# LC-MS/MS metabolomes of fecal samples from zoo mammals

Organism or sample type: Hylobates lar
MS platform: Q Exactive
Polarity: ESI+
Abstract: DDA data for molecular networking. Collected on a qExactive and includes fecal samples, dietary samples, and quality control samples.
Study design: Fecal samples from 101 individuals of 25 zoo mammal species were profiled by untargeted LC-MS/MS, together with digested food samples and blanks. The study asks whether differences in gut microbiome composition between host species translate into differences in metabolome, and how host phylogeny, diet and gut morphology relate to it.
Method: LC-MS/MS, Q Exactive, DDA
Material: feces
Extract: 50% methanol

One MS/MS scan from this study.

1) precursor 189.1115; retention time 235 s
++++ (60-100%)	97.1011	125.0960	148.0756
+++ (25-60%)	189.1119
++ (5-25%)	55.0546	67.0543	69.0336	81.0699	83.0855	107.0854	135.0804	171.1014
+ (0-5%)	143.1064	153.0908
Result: Fragments: 171.1014 C9H15O3+, 125.0960 C8H13O+, 107.0854 C8H11+, 97.1011 C7H13+, 83.0855 C6H11+, 55.0546 C4H7+. C9H17O4+; most likely C9H16O4 as [M+H]+. No structure assigned.
Chance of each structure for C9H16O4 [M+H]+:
Azelaic acid, O=C(O)CCCCCCCC(=O)O: 30%
something else: 70%
